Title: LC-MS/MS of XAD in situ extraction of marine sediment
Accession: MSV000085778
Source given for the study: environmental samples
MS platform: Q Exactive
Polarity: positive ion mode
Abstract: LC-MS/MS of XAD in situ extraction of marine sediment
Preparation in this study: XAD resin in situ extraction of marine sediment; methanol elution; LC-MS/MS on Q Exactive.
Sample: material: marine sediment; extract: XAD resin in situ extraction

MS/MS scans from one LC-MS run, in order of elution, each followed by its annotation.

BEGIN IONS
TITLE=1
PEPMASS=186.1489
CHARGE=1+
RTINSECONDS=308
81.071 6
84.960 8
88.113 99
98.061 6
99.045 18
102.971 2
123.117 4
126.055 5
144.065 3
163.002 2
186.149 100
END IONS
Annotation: Composition C10H20NO2+; not identified further. Estimated probability 1.00.
Peak assignments: m/z 81.071 C6H9+; m/z 88.113 C5H14N+ (C5H6O2 lost); m/z 98.061 C5H8NO+ (C5H12O lost); m/z 99.045 C5H7O2+ (C5H13N lost); m/z 186.149 C10H20NO2+ precursor

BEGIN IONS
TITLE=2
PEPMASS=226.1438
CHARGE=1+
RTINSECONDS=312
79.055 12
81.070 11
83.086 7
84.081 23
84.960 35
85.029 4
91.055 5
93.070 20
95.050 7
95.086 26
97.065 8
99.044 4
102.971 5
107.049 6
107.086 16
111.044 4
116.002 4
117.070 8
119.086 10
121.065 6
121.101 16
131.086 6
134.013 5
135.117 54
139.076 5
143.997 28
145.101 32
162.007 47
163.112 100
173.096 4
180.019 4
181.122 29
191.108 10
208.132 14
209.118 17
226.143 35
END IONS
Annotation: Composition C12H20NO3+; not identified further. Estimated probability 1.00.
Peak assignments: m/z 79.055 C6H7+; m/z 81.070 C6H9+; m/z 83.086 C6H11+; m/z 91.055 C7H7+; m/z 93.070 C7H9+; m/z 95.050 C6H7O+; m/z 95.086 C7H11+; m/z 97.065 C6H9O+; m/z 99.044 C5H7O2+; m/z 107.049 C7H7O+; m/z 107.086 C8H11+; m/z 117.070 C9H9+; m/z 119.086 C9H11+; m/z 121.065 C8H9O+; m/z 121.101 C9H13+; m/z 131.086 C10H11+ (C2H9NO3 lost); m/z 135.117 C10H15+ (C2H5NO3 lost); m/z 139.076 C8H11O2+ (C4H9NO lost); m/z 145.101 C11H13+ (CH7NO3 lost); m/z 163.112 C11H15O+ (CH5NO2 lost); m/z 173.096 C12H13O+ (2 H2O + NH3 lost); m/z 181.122 C11H17O2+ (CH3NO lost); m/z 191.108 C12H15O2+ (H2O + NH3 lost); m/z 209.118 C12H17O3+ (NH3 lost); m/z 226.143 C12H20NO3+ precursor

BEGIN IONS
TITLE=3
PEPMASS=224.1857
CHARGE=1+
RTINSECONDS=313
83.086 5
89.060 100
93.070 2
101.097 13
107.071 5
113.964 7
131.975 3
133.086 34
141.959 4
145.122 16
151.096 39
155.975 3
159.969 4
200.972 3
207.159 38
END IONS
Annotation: Best structure, with high confidence: Triethylene glycol monobutyl ether, CCCCOCCOCCOCCO (C10H22O4, [M+NH4]+). Estimated probability 0.98.
Peak assignments: m/z 83.086 C6H11+; m/z 89.060 C4H9O2+ (*CCOCCO); m/z 101.097 C6H13O+ (*CCOCCCC); m/z 107.071 C4H11O3+ (*OCCOCCO); m/z 145.122 C8H17O2+ (*CCOCCOCCCC); m/z 151.096 C6H15O4+ (*OCCOCCOCCO); m/z 207.159 C10H23O4+ (NH3 lost)
Candidates for C10H22O4 [M+NH4]+, with the chance of each: Triethylene glycol monobutyl ether, CCCCOCCOCCOCCO 98%; something else 2%

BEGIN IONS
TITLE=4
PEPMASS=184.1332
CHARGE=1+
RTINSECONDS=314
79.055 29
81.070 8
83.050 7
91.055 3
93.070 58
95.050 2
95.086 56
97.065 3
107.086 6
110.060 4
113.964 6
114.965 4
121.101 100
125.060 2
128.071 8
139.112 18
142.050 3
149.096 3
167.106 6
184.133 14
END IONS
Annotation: Composition C10H18NO2+; not identified further. Estimated probability 1.00.
Peak assignments: m/z 79.055 C6H7+; m/z 81.070 C6H9+; m/z 83.050 C5H7O+; m/z 93.070 C7H9+ (C3H9NO2 lost); m/z 95.086 C7H11+ (C3H7NO2 lost); m/z 107.086 C8H11+ (C2H7NO2 lost); m/z 121.101 C9H13+ (CH5NO2 lost); m/z 139.112 C9H15O+ (CH3NO lost); m/z 167.106 C10H15O2+ (NH3 lost); m/z 184.133 C10H18NO2+ precursor

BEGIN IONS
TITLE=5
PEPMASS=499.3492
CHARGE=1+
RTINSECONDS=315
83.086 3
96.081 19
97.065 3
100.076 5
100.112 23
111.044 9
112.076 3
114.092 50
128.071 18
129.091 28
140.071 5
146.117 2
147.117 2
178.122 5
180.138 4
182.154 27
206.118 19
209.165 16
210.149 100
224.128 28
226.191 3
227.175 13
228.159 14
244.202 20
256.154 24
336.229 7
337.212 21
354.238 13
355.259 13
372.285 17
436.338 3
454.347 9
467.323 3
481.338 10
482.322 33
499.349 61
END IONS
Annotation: Composition C25H47N4O6+; not identified further. Estimated probability 1.00.
Peak assignments: m/z 96.081 C6H10N+; m/z 100.076 C5H10NO+; m/z 100.112 C6H14N+; m/z 111.044 C6H7O2+; m/z 114.092 C6H12NO+; m/z 128.071 C6H10NO2+; m/z 129.091 C7H13O2+; m/z 140.071 C7H10NO2+; m/z 178.122 C11H16NO+; m/z 182.154 C11H20NO+; m/z 206.118 C12H16NO2+; m/z 209.165 C12H21N2O+; m/z 210.149 C12H20NO2+; m/z 224.128 C12H18NO3+; m/z 227.175 C12H23N2O2+; m/z 228.159 C12H22NO3+; m/z 244.202 C12H26N3O2+; m/z 256.154 C13H22NO4+; m/z 336.229 C18H30N3O3+; m/z 337.212 C18H29N2O4+; m/z 355.259 C19H35N2O4+; m/z 372.285 C19H38N3O4+; m/z 482.322 C25H44N3O6+ (NH3 lost); m/z 499.349 C25H47N4O6+ precursor

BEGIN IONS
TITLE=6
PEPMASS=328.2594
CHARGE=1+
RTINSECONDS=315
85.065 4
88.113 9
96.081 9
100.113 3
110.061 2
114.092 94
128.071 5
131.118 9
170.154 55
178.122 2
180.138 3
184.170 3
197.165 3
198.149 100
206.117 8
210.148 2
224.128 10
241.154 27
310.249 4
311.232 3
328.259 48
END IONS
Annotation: Likely formula C17H33N3O3 ([M+H]+, ion C17H34N3O3+). Estimated probability 0.94.
Peak assignments: m/z 88.113 C5H14N+; m/z 96.081 C6H10N+; m/z 114.092 C6H12NO+; m/z 128.071 C6H10NO2+; m/z 131.118 C6H15N2O+; m/z 170.154 C10H20NO+; m/z 198.149 C11H20NO2+; m/z 241.154 C12H21N2O3+ (C5H13N lost); m/z 328.259 C17H34N3O3+ precursor

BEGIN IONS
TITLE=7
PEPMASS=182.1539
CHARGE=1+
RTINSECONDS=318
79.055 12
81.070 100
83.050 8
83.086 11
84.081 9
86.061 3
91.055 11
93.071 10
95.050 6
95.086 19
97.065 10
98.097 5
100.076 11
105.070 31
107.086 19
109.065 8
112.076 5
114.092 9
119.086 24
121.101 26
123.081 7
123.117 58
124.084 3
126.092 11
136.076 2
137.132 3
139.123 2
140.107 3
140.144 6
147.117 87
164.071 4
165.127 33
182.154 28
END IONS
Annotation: Composition C11H20NO+; not identified further. Estimated probability 0.99. Possibly an in-source product of 5.
Peak assignments: m/z 79.055 C6H7+; m/z 81.070 C6H9+; m/z 83.050 C5H7O+ (C6H13N lost); m/z 83.086 C6H11+ (C5H9NO lost); m/z 84.081 C5H10N+ (C6H10O lost); m/z 91.055 C7H7+ (C4H13NO lost); m/z 93.071 C7H9+ (C4H11NO lost); m/z 95.050 C6H7O+ (C5H13N lost); m/z 95.086 C7H11+ (C4H9NO lost); m/z 97.065 C6H9O+ (C5H11N lost); m/z 98.097 C6H12N+ (C5H8O lost); m/z 100.076 C5H10NO+ (C6H10 lost); m/z 105.070 C8H9+ (C3H11NO lost); m/z 107.086 C8H11+ (C3H9NO lost); m/z 109.065 C7H9O+ (C4H11N lost); m/z 112.076 C6H10NO+ (C5H10 lost); m/z 114.092 C6H12NO+ (C5H8 lost); m/z 119.086 C9H11+ (C2H9NO lost); m/z 121.101 C9H13+ (C2H7NO lost); m/z 123.081 C8H11O+ (C3H9N lost); m/z 123.117 C9H15+ (C2H5NO lost); m/z 126.092 C7H12NO+ (C4H8 lost); m/z 140.144 C9H18N+ (C2H2O lost); m/z 147.117 C11H15+ (H2O + NH3 lost); m/z 165.127 C11H17O+ (NH3 lost); m/z 182.154 C11H20NO+ precursor

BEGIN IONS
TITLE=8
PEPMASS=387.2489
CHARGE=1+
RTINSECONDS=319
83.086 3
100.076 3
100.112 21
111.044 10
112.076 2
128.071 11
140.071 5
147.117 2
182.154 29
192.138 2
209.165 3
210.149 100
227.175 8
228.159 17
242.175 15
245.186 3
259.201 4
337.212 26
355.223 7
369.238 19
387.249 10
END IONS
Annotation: Composition C19H35N2O6+; not identified further. Estimated probability 1.00.
Peak assignments: m/z 100.112 C6H14N+; m/z 111.044 C6H7O2+; m/z 128.071 C6H10NO2+; m/z 140.071 C7H10NO2+; m/z 182.154 C11H20NO+; m/z 210.149 C12H20NO2+; m/z 227.175 C12H23N2O2+; m/z 228.159 C12H22NO3+; m/z 242.175 C13H24NO3+; m/z 259.201 C13H27N2O3+; m/z 337.212 C18H29N2O4+ (CH6O2 lost); m/z 355.223 C18H31N2O5+ (CH4O lost); m/z 369.238 C19H33N2O5+ (H2O lost); m/z 387.249 C19H35N2O6+ precursor

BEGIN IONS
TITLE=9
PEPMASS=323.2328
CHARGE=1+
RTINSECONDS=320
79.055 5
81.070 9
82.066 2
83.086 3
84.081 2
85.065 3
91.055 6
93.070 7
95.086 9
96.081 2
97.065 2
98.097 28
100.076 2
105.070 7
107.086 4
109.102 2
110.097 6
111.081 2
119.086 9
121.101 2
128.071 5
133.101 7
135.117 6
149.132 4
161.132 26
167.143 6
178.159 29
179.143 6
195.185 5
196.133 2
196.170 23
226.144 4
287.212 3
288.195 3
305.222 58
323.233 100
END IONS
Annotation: Composition C18H31N2O3+; not identified further. Estimated probability 0.99.
Peak assignments: m/z 79.055 C6H7+; m/z 81.070 C6H9+; m/z 83.086 C6H11+; m/z 84.081 C5H10N+; m/z 85.065 C5H9O+; m/z 91.055 C7H7+; m/z 93.070 C7H9+; m/z 95.086 C7H11+; m/z 98.097 C6H12N+; m/z 105.070 C8H9+; m/z 107.086 C8H11+; m/z 110.097 C7H12N+; m/z 119.086 C9H11+; m/z 128.071 C6H10NO2+; m/z 133.101 C10H13+; m/z 135.117 C10H15+; m/z 149.132 C11H17+; m/z 161.132 C12H17+; m/z 167.143 C11H19O+; m/z 178.159 C12H20N+; m/z 179.143 C12H19O+; m/z 195.185 C12H23N2+; m/z 196.170 C12H22NO+; m/z 226.144 C12H20NO3+ (C6H11N lost); m/z 287.212 C18H27N2O+ (2 H2O lost); m/z 305.222 C18H29N2O2+ (H2O lost); m/z 323.233 C18H31N2O3+ precursor

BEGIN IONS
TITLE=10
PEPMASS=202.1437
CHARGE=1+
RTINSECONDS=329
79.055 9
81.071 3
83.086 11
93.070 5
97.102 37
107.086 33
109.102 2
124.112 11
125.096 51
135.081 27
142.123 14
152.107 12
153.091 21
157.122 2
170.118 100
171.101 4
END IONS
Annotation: Composition C10H20NO3+; not identified further. Estimated probability 1.00.
Peak assignments: m/z 79.055 C6H7+; m/z 83.086 C6H11+; m/z 93.070 C7H9+; m/z 97.102 C7H13+; m/z 107.086 C8H11+ (C2H9NO3 lost); m/z 124.112 C8H14N+ (C2H6O3 lost); m/z 125.096 C8H13O+ (C2H7NO2 lost); m/z 135.081 C9H11O+ (CH9NO2 lost); m/z 142.123 C8H16NO+ (C2H4O2 lost); m/z 152.107 C9H14NO+ (CH6O2 lost); m/z 153.091 C9H13O2+ (CH7NO lost); m/z 170.118 C9H16NO2+ (CH4O lost)

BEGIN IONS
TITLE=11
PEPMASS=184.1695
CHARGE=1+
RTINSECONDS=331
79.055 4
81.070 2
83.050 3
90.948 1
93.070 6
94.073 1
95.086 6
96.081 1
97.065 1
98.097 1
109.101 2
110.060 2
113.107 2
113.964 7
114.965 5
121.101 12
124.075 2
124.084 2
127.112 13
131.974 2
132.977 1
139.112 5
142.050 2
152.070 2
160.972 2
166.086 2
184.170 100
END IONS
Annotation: Composition C11H22NO+; not identified further. May be an in-source fragment. Estimated probability 0.94.
Peak assignments: m/z 79.055 C6H7+; m/z 81.070 C6H9+; m/z 83.050 C5H7O+; m/z 93.070 C7H9+ (C4H13NO lost); m/z 95.086 C7H11+ (C4H11NO lost); m/z 96.081 C6H10N+ (C5H12O lost); m/z 97.065 C6H9O+ (C5H13N lost); m/z 98.097 C6H12N+ (C5H10O lost); m/z 109.101 C8H13+ (C3H9NO lost); m/z 121.101 C9H13+ (C2H9NO lost); m/z 127.112 C8H15O+ (C3H7N lost); m/z 139.112 C9H15O+ (C2H7N lost); m/z 184.170 C11H22NO+ precursor

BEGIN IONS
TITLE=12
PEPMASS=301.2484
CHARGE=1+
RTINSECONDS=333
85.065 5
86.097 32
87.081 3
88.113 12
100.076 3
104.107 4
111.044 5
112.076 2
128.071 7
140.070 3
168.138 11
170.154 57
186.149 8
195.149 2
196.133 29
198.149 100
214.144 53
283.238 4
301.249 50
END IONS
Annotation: Likely formula C16H32N2O3 ([M+H]+, ion C16H33N2O3+). Estimated probability 0.99.
Peak assignments: m/z 85.065 C5H9O+; m/z 86.097 C5H12N+; m/z 88.113 C5H14N+; m/z 104.107 C5H14NO+; m/z 111.044 C6H7O2+; m/z 128.071 C6H10NO2+; m/z 168.138 C10H18NO+; m/z 170.154 C10H20NO+; m/z 186.149 C10H20NO2+; m/z 198.149 C11H20NO2+; m/z 214.144 C11H20NO3+ (C5H13N lost); m/z 283.238 C16H31N2O2+ (H2O lost); m/z 301.249 C16H33N2O3+ precursor
Candidates for C16H32N2O3 [M+H]+, with the chance of each: CCCCCNC(=O)CCCCC(=O)NCCCCCO (in silico) 18%; something else 82%

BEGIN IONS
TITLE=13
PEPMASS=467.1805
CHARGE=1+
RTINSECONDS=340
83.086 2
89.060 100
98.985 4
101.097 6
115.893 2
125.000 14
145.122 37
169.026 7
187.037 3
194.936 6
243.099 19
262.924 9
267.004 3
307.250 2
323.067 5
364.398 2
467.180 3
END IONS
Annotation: Likely formula C16H36O11P2 ([M+H]+, ion C16H37O11P2+). Likely class: Organic phosphoric acids and derivatives. Estimated probability 0.96.
Peak assignments: m/z 89.060 C4H9O2+; m/z 98.985 H4O4P+; m/z 101.097 C6H13O+; m/z 125.000 C2H6O4P+; m/z 145.122 C8H17O2+; m/z 169.026 C4H10O5P+; m/z 243.099 C8H20O6P+; m/z 323.067 C8H21O9P2+; m/z 467.180 C16H37O11P2+ precursor
Candidates for C16H36O11P2 [M+H]+, with the chance of each: CCCCOCCOCCOP(=O)(O)OP(=O)(O)OCCOCCOCCCC (in silico) 22%; something else 78%

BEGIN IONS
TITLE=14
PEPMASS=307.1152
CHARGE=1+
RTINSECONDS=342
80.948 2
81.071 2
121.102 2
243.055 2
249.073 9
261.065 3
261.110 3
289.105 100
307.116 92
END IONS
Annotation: Composition C14H20NaO6+; not identified further. Estimated probability 0.91.
Peak assignments: m/z 289.105 C14H18NaO5+ (H2O lost); m/z 307.116 C14H20NaO6+ precursor

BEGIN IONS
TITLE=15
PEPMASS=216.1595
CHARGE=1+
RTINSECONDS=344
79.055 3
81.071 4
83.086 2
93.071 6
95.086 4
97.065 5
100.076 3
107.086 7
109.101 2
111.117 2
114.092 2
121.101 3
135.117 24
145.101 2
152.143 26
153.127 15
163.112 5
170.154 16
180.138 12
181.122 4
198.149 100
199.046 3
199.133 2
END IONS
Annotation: Likely formula C11H21NO3 ([M+H]+, ion C11H22NO3+). Estimated probability 1.00.
Peak assignments: m/z 81.071 C6H9+; m/z 93.071 C7H9+; m/z 97.065 C6H9O+; m/z 107.086 C8H11+; m/z 135.117 C10H15+ (CH7NO3 lost); m/z 152.143 C10H18N+ (CH2O2 + H2O lost); m/z 153.127 C10H17O+ (CH5NO2 lost); m/z 163.112 C11H15O+ (2 H2O + NH3 lost); m/z 170.154 C10H20NO+ (CH2O2 lost); m/z 180.138 C11H18NO+ (2 H2O lost); m/z 198.149 C11H20NO2+ (H2O lost)
Candidates for C11H21NO3 [M+H]+, with the chance of each: 11-amino-11-oxoundecanoic acid, NC(=O)CCCCCCCCCC(=O)O (in silico) 19%; 11-amino-2-oxoundecanoic acid, NCCCCCCCCCC(=O)C(=O)O 3%; something else 78%

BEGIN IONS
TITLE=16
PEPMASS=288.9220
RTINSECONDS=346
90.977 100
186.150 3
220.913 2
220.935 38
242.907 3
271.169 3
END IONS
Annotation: Unknown.

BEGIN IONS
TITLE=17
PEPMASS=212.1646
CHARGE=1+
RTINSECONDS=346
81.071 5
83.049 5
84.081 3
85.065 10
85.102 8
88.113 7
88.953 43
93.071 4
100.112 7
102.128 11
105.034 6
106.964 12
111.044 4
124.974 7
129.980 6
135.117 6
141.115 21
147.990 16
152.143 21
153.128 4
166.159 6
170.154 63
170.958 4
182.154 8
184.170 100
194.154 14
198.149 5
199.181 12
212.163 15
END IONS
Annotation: Composition C12H22NO2+; not identified further. Estimated probability 0.94.
Peak assignments: m/z 81.071 C6H9+; m/z 83.049 C5H7O+; m/z 85.065 C5H9O+; m/z 85.102 C6H13+; m/z 88.113 C5H14N+; m/z 93.071 C7H9+; m/z 100.112 C6H14N+; m/z 102.128 C6H16N+; m/z 105.034 C7H5O+; m/z 111.044 C6H7O2+; m/z 135.117 C10H15+ (C2H7NO2 lost); m/z 152.143 C10H18N+ (C2H4O2 lost); m/z 166.159 C11H20N+ (CH2O2 lost); m/z 170.154 C10H20NO+ (C2H2O lost); m/z 182.154 C11H20NO+ (CH2O lost); m/z 184.170 C11H22NO+ (CO lost); m/z 194.154 C12H20NO+ (H2O lost); m/z 198.149 C11H20NO2+ (CH2 lost); m/z 212.163 C12H22NO2+ precursor

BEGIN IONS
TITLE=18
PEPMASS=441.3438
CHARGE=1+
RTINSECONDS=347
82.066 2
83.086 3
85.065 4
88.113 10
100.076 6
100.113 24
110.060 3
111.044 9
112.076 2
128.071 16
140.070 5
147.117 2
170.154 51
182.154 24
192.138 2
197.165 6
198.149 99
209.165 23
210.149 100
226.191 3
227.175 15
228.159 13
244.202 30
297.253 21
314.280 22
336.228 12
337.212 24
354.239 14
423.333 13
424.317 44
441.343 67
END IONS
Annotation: Composition C23H45N4O4+; not identified further. Estimated probability 0.99.
Peak assignments: m/z 88.113 C5H14N+; m/z 100.076 C5H10NO+; m/z 100.113 C6H14N+; m/z 111.044 C6H7O2+; m/z 128.071 C6H10NO2+; m/z 140.070 C7H10NO2+; m/z 170.154 C10H20NO+; m/z 182.154 C11H20NO+; m/z 197.165 C11H21N2O+; m/z 198.149 C11H20NO2+; m/z 209.165 C12H21N2O+; m/z 210.149 C12H20NO2+; m/z 227.175 C12H23N2O2+; m/z 228.159 C12H22NO3+; m/z 244.202 C12H26N3O2+; m/z 297.253 C17H33N2O2+; m/z 314.280 C17H36N3O2+; m/z 354.239 C18H32N3O4+ (C5H13N lost); m/z 423.333 C23H43N4O3+ (H2O lost); m/z 424.317 C23H42N3O4+ (NH3 lost); m/z 441.343 C23H45N4O4+ precursor
